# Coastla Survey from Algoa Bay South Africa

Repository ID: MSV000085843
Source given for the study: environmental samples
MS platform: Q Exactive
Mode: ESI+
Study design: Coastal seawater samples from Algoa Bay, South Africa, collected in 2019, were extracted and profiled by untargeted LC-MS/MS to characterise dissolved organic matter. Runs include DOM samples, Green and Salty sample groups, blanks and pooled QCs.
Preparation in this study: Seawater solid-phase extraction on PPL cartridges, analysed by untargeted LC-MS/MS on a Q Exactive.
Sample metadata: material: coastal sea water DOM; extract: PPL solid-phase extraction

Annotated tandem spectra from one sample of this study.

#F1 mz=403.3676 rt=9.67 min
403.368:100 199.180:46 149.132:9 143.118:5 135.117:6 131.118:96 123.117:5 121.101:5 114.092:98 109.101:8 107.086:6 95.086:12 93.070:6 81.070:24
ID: Likely formula C26H46N2O ([M+H]+, ion C26H47N2O+). Likely class: Prenol lipids. Estimated probability 0.99.
Ranked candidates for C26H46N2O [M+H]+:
CC(=O)NCCCCN(CC=C(C)C)CC=C(C)CCC=C(C)CCC=C(C)C (in silico) (16%)
none of these (84%)
Peak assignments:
m/z 81.070 C6H9+
m/z 93.070 C7H9+
m/z 95.086 C7H11+
m/z 107.086 C8H11+
m/z 109.101 C8H13+
m/z 114.092 C6H12NO+
m/z 121.101 C9H13+
m/z 123.117 C9H15+
m/z 131.118 C6H15N2O+
m/z 135.117 C10H15+
m/z 143.118 C7H15N2O+
m/z 149.132 C11H17+
m/z 199.180 C11H23N2O+
m/z 403.368 precursor

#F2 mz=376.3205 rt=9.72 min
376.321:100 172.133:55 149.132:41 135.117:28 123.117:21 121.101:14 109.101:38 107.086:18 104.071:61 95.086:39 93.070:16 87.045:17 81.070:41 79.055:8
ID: Likely formula C24H41NO2 ([M+H]+, ion C24H42NO2+). Estimated probability 0.94.
Peak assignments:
m/z 79.055 C6H7+
m/z 81.070 C6H9+
m/z 87.045 C4H7O2+
m/z 93.070 C7H9+
m/z 95.086 C7H11+
m/z 104.071 C4H10NO2+
m/z 107.086 C8H11+
m/z 109.101 C8H13+
m/z 121.101 C9H13+
m/z 123.117 C9H15+
m/z 135.117 C10H15+
m/z 149.132 C11H17+
m/z 172.133 C9H18NO2+
m/z 376.321 precursor

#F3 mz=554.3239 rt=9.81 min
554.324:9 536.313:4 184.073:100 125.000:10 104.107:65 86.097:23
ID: Level 3: LPC 21:6 | C29H48NO7P | [M+H]+. The chain is known only by its carbons and double bonds.
Peak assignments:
m/z 86.097 C5H12N+
m/z 104.107 C5H14NO+
m/z 125.000 C2H6O4P+
m/z 184.073 C5H15NO4P+
m/z 536.313 C29H47NO6P+ (loss of H2O)
m/z 554.324 precursor

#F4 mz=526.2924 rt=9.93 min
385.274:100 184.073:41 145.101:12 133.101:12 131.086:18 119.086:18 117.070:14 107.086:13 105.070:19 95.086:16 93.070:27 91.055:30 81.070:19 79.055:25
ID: The ion is C27H45NO7P+. Likely class: Glycerophospholipids. Estimated probability 0.99.
Peak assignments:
m/z 79.055 C6H7+
m/z 81.070 C6H9+
m/z 91.055 C7H7+
m/z 93.070 C7H9+
m/z 95.086 C7H11+
m/z 105.070 C8H9+
m/z 107.086 C8H11+
m/z 117.070 C9H9+
m/z 119.086 C9H11+
m/z 131.086 C10H11+
m/z 145.101 C11H13+
m/z 184.073 C5H15NO4P+
m/z 385.274 C25H37O3+

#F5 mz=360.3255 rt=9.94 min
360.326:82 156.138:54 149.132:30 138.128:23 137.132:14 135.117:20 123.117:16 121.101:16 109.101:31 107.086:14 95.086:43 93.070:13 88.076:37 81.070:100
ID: Likely formula C24H41NO ([M+H]+, ion C24H42NO+). Likely class: Prenol lipids. Estimated probability 0.84.
Peak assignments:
m/z 81.070 C6H9+
m/z 88.076 C4H10NO+
m/z 93.070 C7H9+
m/z 95.086 C7H11+
m/z 107.086 C8H11+
m/z 109.101 C8H13+
m/z 121.101 C9H13+
m/z 123.117 C9H15+
m/z 135.117 C10H15+
m/z 137.132 C10H17+
m/z 138.128 C9H16N+
m/z 149.132 C11H17+
m/z 156.138 C9H18NO+
m/z 360.326 precursor

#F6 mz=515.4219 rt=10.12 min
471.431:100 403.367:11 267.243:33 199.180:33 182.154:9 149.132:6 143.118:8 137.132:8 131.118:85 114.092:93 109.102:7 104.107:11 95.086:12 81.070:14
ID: Likely formula C32H54N2O3 ([M+H]+, ion C32H55N2O3+). Likely class: Prenol lipids. Estimated probability 0.93.
Peak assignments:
m/z 81.070 C6H9+
m/z 95.086 C7H11+
m/z 104.107 C5H14NO+
m/z 109.102 C8H13+
m/z 114.092 C6H12NO+
m/z 131.118 C6H15N2O+
m/z 137.132 C10H17+
m/z 143.118 C7H15N2O+
m/z 149.132 C11H17+
m/z 182.154 C11H20NO+
m/z 199.180 C11H23N2O+
m/z 267.243 C16H31N2O+
m/z 471.431 C31H55N2O+ (loss of CO2)

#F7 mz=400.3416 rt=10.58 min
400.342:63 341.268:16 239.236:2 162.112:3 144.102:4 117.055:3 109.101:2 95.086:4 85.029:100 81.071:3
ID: The ion is C23H46NO4+. Likely class: Fatty Acyls. Estimated probability 1.00.
Peak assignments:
m/z 85.029 C4H5O2+
m/z 95.086 C7H11+
m/z 341.268 C20H37O4+ (loss of C3H9N)
m/z 400.342 precursor

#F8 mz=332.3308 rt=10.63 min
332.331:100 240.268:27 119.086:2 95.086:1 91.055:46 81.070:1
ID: The ion is C23H42N+. Likely class: Benzene and substituted derivatives. Estimated probability 1.00.
Peak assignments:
m/z 91.055 C7H7+
m/z 119.086 C9H11+
m/z 240.268 C16H34N+ (loss of C7H8)
m/z 332.331 precursor
